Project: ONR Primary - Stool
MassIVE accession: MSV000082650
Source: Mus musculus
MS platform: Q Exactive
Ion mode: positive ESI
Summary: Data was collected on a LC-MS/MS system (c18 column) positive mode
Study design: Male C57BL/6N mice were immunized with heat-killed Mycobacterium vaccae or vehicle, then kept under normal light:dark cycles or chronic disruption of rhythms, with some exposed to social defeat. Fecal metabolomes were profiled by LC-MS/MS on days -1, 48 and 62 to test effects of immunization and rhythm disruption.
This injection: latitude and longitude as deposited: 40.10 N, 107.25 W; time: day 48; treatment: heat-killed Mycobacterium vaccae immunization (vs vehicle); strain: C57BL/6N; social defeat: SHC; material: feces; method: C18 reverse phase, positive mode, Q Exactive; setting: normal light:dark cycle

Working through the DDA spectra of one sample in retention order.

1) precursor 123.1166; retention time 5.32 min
strong (>30%): 81.0700 [C6H9+ loss of C3H6]
medium (5-30%): 67.0546 [C5H7+ loss of C4H8] 72.9374 79.0180 79.0544 [C6H7+ loss of C3H8] 90.9477 95.0855 [C7H11+ loss of C2H4] 123.1168 [C9H15+ precursor]
weak (<5%): 88.0232
Ion formula C9H15+; adduct and structure open.

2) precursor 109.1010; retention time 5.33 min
strong (>30%): 67.0545 [C5H7+ loss of C3H6] 109.1012 [C8H13+ precursor]
medium (5-30%): 55.0547 [C4H7+ loss of C4H6] 81.0700 [C6H9+ loss of C2H4] 87.0041
weak (<5%): 79.0544 [C6H7+ loss of C2H6]
Ion formula C8H13+; adduct and structure open.

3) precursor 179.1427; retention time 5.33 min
strong (>30%): 81.0700 [C6H9+ loss of C6H10O] 95.0855 [C7H11+ loss of C5H8O] 161.1325 [C12H17+ loss of H2O] 179.1430 [C12H19O+ precursor]
medium (5-30%): 67.0546 [C5H7+] 79.0544 [C6H7+] 93.0698 [C7H9+ loss of C5H10O] 105.0698 [C8H9+ loss of C4H10O] 107.0854 [C8H11+ loss of C4H8O] 119.0856 [C9H11+ loss of C3H8O] 121.1011 [C9H13+ loss of C3H6O] 133.1012 [C10H13+ loss of C2H6O] 135.1167 [C10H15+ loss of C2H4O] 156.9694
Ion formula C12H19O+; adduct and structure open.

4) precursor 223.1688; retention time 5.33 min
strong (>30%): 81.0700 [C6H9+] 95.0855 [C7H11+] 109.1013 [C8H13+] 223.1695 [C14H23O2+ precursor]
medium (5-30%): 67.0546 [C5H7+] 79.0545 [C6H7+] 83.0857 [C6H11+] 93.0700 [C7H9+] 107.0854 [C8H11+] 121.1013 [C9H13+] 123.1167 [C9H15+] 145.1011 [C11H13+ loss of C3H10O2] 163.1481 [C12H19+ loss of C2H4O2] 187.1489 [C14H19+ loss of 2 H2O]
Ion formula C14H23O2+; adduct and structure open.

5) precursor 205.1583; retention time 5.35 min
strong (>30%): 205.1587 [C14H21O+ precursor]
medium (5-30%): 81.0701 [C6H9+] 95.0855 [C7H11+] 107.0855 [C8H11+ loss of C6H10O] 109.0647 [C7H9O+ loss of C7H12] 113.9636 119.0855 [C9H11+ loss of C5H10O] 123.0804 [C8H11O+ loss of C6H10] 131.0857 [C10H11+ loss of C4H10O] 135.0801 [C9H11O+ loss of C5H10] 145.1012 [C11H13+ loss of C3H8O] 149.0963 [C10H13O+ loss of C4H8] 159.1169 [C12H15+ loss of C2H6O] 187.1478 [C14H19+ loss of H2O]
Ion formula C14H21O+; adduct and structure open.
